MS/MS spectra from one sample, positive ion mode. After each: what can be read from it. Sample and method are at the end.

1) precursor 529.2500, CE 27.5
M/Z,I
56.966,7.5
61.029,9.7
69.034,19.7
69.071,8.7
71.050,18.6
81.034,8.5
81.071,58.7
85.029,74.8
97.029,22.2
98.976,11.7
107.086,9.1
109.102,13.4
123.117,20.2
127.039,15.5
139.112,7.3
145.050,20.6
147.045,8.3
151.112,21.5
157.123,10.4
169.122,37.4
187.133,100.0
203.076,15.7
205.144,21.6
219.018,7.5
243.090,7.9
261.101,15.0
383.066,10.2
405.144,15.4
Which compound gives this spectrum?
Peaks explained: 187.133 C10H19O3+, 169.122 C10H17O2+, 85.029 C4H5O2+, 81.071 C6H9+. C22H41O14+; most likely C22H40O14 as [M+H]+. No structure assigned.

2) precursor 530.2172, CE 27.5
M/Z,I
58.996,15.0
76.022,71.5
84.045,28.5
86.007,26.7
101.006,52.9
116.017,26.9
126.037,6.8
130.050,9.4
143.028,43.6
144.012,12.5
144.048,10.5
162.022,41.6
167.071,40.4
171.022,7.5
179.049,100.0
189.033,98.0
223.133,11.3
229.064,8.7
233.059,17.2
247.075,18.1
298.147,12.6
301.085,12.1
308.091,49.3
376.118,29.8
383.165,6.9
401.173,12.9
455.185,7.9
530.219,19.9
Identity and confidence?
C23H36N3O9S+; most likely C23H35N3O9S as [M+H]+. No structure assigned. Likely class: Carboxylic acids and derivatives.

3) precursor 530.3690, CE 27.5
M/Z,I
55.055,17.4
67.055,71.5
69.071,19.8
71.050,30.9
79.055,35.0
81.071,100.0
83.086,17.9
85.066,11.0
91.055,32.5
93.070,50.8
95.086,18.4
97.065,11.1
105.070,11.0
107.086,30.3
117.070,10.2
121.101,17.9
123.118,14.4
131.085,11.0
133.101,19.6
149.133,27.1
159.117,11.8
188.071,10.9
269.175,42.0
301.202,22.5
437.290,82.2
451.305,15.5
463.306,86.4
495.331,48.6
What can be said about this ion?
Fragment formulas: 495.331 C28H47O7+, 463.306 C27H43O6+, 437.290 C25H41O6+, 93.070 C7H9+, 81.071 C6H9+, 67.055 C5H7+. C28H52NO8+; most likely C28H48O8 as [M+NH4]+. No structure assigned.

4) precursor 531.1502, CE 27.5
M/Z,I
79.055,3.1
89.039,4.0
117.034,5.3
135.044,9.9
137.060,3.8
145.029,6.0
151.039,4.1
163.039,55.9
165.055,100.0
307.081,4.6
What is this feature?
Composition C26H27O12+; not identified further.

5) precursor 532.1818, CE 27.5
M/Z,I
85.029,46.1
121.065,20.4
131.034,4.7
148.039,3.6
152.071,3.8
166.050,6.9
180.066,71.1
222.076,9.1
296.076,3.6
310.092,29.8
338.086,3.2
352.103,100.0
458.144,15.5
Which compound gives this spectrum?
Fragments: 458.144 C23H24NO9+, 352.103 C16H18NO8+, 310.092 C14H16NO7+, 180.066 C9H10NO3+, 121.065 C8H9O+, 85.029 C4H5O2+. Composition C26H30NO11+; not identified further.

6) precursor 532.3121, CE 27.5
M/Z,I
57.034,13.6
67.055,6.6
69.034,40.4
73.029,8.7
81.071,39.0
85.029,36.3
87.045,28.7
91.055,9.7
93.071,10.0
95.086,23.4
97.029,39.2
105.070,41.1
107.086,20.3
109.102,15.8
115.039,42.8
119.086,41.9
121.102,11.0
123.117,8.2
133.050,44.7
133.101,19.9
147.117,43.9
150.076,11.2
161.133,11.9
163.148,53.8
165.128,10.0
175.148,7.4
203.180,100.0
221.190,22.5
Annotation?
C26H46NO10+; most likely C26H42O10 as [M+NH4]+. No structure assigned.

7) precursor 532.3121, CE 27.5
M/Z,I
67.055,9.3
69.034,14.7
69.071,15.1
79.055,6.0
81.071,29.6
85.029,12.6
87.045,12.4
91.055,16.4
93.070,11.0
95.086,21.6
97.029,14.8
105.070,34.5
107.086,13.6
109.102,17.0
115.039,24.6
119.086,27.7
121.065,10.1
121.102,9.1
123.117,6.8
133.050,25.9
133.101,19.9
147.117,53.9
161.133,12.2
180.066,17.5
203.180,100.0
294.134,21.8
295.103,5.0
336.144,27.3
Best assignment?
C26H46NO10+; most likely C26H42O10 as [M+NH4]+. No structure assigned.

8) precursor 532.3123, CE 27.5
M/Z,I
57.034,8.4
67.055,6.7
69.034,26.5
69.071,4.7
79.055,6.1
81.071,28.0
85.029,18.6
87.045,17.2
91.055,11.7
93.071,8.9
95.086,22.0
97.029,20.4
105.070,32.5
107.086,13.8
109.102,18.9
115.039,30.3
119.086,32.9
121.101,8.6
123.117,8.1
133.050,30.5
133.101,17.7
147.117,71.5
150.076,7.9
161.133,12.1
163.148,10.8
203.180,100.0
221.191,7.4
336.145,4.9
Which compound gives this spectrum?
Fragments: 203.180 C15H23+, 147.117 C11H15+, 119.086 C9H11+, 105.070 C8H9+. Level 3: related to the [M+NH4]+ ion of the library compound, CC1(C)C2CC=C(COC3OC(COC4OCC(O)(CO)C4O)C(O)C(O)C3O)C1C2, with +C5H8 (+68.0626 Da). Formula C26H42O10, [M+NH4]+. The scaffold is a hypothesis.

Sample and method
Study organism: Osmanthus fragrans
Instrument: Q Exactive
Data set: Reference metabolome of Osmanthus fragrans, several tissues, redundant spectra removed
